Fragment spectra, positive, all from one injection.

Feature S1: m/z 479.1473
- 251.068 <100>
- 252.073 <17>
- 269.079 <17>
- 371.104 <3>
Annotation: Ion formula C28H24NaO6+; adduct and structure open. Observed at 4.3 min.

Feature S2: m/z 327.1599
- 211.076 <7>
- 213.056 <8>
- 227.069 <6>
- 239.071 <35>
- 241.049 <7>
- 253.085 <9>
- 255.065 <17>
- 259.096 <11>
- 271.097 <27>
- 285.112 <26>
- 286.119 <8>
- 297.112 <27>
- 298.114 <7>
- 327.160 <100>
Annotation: Ion C20H23O4+, likely [M+H]+ of C20H22O4; structure open. Observed at 4.3 min.
Chance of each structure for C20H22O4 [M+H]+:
- Dentatin, C=CC(C)(C)c1c2c(c(OC)c3ccc(=O)oc13)C=CC(C)(C)O2: 29%
- C=CC(C)(C)c1c(OC)c2c(c3ccc(=O)oc13)OC(C)(C)C=C2: 17%
- something else: 54%

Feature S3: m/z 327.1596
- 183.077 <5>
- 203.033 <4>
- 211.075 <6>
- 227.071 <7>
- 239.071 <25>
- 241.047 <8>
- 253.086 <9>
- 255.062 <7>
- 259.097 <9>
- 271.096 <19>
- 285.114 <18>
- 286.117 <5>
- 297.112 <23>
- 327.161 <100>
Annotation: Ion C20H23O4+, likely [M+H]+ of C20H22O4; structure open. Observed at 4.3 min.
Chance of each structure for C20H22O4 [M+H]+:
- Dentatin, C=CC(C)(C)c1c2c(c(OC)c3ccc(=O)oc13)C=CC(C)(C)O2: 29%
- C=CC(C)(C)c1c(OC)c2c(c3ccc(=O)oc13)OC(C)(C)C=C2: 17%
- something else: 54%

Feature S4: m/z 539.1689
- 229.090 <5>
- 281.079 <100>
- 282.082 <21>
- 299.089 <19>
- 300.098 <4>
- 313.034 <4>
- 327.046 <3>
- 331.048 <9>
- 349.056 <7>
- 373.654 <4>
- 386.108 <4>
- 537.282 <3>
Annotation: Ion formula C30H28NaO8+; adduct and structure open. Observed at 4.3 min.

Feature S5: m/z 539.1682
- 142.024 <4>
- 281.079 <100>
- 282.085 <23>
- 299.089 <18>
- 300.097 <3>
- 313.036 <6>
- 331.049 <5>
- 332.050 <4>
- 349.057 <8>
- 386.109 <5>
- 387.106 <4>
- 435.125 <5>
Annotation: Ion formula C30H28NaO8+; adduct and structure open. Observed at 4.3 min.

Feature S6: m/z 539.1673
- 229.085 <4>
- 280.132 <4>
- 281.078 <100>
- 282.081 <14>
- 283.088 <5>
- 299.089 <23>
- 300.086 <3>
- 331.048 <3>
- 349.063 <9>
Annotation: Ion formula C30H28NaO8+; adduct and structure open. Observed at 4.4 min.

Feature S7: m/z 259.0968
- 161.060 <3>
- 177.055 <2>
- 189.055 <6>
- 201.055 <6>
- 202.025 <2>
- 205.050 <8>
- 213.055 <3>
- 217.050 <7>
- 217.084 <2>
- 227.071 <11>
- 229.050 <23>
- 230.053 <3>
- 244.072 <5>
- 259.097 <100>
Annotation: Ion formula C15H15O4+; adduct and structure open. Observed at 4.7 min.

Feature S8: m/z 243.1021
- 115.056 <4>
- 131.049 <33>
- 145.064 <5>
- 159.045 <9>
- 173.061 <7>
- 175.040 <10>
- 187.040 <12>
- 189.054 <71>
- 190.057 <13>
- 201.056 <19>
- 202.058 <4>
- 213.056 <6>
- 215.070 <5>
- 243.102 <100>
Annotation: Ion formula C15H15O3+; adduct and structure open. Likely class: Coumarins and derivatives. Observed at 4.7 min.

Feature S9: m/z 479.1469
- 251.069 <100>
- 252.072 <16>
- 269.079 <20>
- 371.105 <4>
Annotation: Ion formula C28H24NaO6+; adduct and structure open. Observed at 4.7 min.

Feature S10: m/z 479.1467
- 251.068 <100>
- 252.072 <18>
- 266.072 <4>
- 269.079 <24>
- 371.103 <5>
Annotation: Ion formula C28H24NaO6+; adduct and structure open. Observed at 4.8 min.

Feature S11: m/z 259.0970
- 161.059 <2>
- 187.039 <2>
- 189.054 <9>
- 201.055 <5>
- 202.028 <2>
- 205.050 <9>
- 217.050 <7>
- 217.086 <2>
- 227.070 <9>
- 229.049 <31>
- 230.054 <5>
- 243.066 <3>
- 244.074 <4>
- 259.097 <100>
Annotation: Ion formula C15H15O4+; adduct and structure open. Likely class: Coumarins and derivatives. Observed at 4.8 min.

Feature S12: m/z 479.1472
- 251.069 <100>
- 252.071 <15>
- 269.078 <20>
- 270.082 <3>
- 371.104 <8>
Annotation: Ion formula C28H24NaO6+; adduct and structure open. Likely class: Coumarins and derivatives. Observed at 4.8 min.

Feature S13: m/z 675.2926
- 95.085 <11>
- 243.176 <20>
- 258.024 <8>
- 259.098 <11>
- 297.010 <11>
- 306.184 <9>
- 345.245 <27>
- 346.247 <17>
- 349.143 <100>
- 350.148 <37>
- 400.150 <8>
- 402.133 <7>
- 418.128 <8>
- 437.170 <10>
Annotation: Ion C40H44NaO8+, likely [2M+Na]+ of C20H22O4; structure open. This ion alone may not settle the call. Observed at 4.8 min.

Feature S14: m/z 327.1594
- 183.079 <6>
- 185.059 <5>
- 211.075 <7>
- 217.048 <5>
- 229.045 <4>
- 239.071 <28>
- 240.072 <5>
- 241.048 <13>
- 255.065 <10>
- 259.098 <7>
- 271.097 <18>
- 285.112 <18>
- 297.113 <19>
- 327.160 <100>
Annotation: Ion C20H23O4+, likely [M+H]+ of C20H22O4; structure open. Observed at 4.8 min.
Chance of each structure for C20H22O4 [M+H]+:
- Dentatin, C=CC(C)(C)c1c2c(c(OC)c3ccc(=O)oc13)C=CC(C)(C)O2: 29%
- C=CC(C)(C)c1c(OC)c2c(c3ccc(=O)oc13)OC(C)(C)C=C2: 17%
- something else: 54%

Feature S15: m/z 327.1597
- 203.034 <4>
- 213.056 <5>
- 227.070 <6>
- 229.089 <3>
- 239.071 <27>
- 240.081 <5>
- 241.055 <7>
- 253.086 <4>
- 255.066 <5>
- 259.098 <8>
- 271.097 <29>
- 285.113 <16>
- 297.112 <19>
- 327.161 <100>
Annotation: Ion C20H23O4+, likely [M+H]+ of C20H22O4; structure open. Observed at 4.9 min.
Chance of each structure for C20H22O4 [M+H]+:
- Dentatin, C=CC(C)(C)c1c2c(c(OC)c3ccc(=O)oc13)C=CC(C)(C)O2: 29%
- C=CC(C)(C)c1c(OC)c2c(c3ccc(=O)oc13)OC(C)(C)C=C2: 17%
- something else: 54%

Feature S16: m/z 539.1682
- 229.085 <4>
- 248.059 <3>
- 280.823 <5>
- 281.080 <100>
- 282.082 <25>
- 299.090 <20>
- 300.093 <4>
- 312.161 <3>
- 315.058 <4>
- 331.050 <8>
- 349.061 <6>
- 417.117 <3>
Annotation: Ion formula C30H28NaO8+; adduct and structure open. Observed at 4.9 min.

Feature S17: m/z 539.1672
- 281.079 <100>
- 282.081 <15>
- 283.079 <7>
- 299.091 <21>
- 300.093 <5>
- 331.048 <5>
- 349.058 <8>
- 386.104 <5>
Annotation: Ion formula C30H28NaO8+; adduct and structure open. Observed at 4.9 min.

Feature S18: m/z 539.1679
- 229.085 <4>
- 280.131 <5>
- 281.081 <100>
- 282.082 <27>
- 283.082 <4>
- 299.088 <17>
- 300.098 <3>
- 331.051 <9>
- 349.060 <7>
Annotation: Ion formula C30H28NaO8+; adduct and structure open. Observed at 4.9 min.

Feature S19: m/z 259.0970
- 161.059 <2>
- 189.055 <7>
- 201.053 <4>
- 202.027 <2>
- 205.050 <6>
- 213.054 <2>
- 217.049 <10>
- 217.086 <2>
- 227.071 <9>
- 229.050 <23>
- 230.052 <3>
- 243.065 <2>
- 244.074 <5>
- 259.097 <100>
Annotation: Ion formula C15H15O4+; adduct and structure open. Observed at 5.3 min.

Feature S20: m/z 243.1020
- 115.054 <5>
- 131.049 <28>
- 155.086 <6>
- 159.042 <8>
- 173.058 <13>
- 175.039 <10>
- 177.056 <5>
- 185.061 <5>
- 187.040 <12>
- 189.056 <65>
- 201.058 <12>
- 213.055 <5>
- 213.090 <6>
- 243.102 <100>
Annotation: Ion formula C15H15O3+; adduct and structure open. Observed at 5.3 min.

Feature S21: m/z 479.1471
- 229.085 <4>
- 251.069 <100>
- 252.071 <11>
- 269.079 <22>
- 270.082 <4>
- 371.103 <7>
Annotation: Ion formula C28H24NaO6+; adduct and structure open. Observed at 5.3 min.

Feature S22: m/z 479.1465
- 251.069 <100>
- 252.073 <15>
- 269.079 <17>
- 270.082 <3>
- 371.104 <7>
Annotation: Ion formula C28H24NaO6+; adduct and structure open. Likely class: Coumarins and derivatives. Observed at 5.3 min.

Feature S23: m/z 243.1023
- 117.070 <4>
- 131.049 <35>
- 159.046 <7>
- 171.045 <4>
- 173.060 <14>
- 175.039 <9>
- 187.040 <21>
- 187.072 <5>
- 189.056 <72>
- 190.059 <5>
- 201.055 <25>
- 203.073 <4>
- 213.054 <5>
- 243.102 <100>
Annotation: Ion formula C15H15O3+; adduct and structure open. Likely class: Coumarins and derivatives. Observed at 5.3 min.

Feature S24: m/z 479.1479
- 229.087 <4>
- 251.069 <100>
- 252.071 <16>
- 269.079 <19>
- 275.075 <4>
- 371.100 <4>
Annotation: Ion formula C28H24NaO6+; adduct and structure open. Observed at 5.3 min.

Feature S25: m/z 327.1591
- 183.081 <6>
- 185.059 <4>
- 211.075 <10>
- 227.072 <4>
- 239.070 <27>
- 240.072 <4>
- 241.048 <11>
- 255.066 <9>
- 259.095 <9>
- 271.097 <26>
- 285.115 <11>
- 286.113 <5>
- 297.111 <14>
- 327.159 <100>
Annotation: Ion C20H23O4+, likely [M+H]+ of C20H22O4; structure open. Observed at 5.4 min.
Chance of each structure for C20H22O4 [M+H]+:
- Dentatin, C=CC(C)(C)c1c2c(c(OC)c3ccc(=O)oc13)C=CC(C)(C)O2: 29%
- C=CC(C)(C)c1c(OC)c2c(c3ccc(=O)oc13)OC(C)(C)C=C2: 17%
- something else: 54%

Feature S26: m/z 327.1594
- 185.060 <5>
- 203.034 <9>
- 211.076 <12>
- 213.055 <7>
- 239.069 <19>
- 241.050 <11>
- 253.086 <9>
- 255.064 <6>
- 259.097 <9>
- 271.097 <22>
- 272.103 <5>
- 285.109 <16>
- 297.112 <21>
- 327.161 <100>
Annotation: Ion C20H23O4+, likely [M+H]+ of C20H22O4; structure open. Observed at 5.4 min.
Chance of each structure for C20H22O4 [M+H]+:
- Dentatin, C=CC(C)(C)c1c2c(c(OC)c3ccc(=O)oc13)C=CC(C)(C)O2: 29%
- C=CC(C)(C)c1c(OC)c2c(c3ccc(=O)oc13)OC(C)(C)C=C2: 17%
- something else: 54%

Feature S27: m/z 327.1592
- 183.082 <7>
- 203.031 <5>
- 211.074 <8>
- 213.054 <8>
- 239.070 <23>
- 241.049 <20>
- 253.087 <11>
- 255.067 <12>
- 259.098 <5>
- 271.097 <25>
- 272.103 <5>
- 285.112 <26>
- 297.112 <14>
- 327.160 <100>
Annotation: Ion C20H23O4+, likely [M+H]+ of C20H22O4; structure open. Observed at 5.5 min.
Chance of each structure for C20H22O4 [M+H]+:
- Dentatin, C=CC(C)(C)c1c2c(c(OC)c3ccc(=O)oc13)C=CC(C)(C)O2: 29%
- C=CC(C)(C)c1c(OC)c2c(c3ccc(=O)oc13)OC(C)(C)C=C2: 17%
- something else: 54%

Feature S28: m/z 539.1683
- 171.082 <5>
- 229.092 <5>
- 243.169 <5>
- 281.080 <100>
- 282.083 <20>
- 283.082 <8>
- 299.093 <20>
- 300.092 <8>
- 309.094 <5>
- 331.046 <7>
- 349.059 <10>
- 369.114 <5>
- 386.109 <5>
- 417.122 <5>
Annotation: Ion formula C30H28NaO8+; adduct and structure open. Observed at 5.5 min.

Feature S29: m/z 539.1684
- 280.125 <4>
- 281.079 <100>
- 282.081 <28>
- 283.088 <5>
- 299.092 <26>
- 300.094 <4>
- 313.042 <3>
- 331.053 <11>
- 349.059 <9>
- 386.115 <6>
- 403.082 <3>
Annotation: Ion formula C30H28NaO8+; adduct and structure open. Observed at 5.5 min.

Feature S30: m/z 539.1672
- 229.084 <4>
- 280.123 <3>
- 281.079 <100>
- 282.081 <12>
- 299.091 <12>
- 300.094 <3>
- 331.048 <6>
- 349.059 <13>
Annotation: Ion formula C30H28NaO8+; adduct and structure open. Observed at 5.5 min.

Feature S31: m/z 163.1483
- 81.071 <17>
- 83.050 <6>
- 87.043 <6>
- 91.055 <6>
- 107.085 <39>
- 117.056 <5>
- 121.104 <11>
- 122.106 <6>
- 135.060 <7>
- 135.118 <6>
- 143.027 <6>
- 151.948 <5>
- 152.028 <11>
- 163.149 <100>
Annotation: Ion formula C12H19+; adduct and structure open. Observed at 5.5 min.

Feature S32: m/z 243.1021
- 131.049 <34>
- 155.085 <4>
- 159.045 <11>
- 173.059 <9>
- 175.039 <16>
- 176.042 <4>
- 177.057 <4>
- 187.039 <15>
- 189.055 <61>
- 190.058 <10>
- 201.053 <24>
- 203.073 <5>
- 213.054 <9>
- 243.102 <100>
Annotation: Ion formula C15H15O3+; adduct and structure open. Likely class: Coumarins and derivatives. Observed at 5.9 min.

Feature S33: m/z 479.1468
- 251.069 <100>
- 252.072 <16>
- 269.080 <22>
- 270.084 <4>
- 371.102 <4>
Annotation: Ion formula C28H24NaO6+; adduct and structure open. Likely class: Coumarins and derivatives. Observed at 5.9 min.

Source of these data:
Mass spectrometer: maXis 4G
Method: maXis 4G LC-MS
Run type: blank
Title: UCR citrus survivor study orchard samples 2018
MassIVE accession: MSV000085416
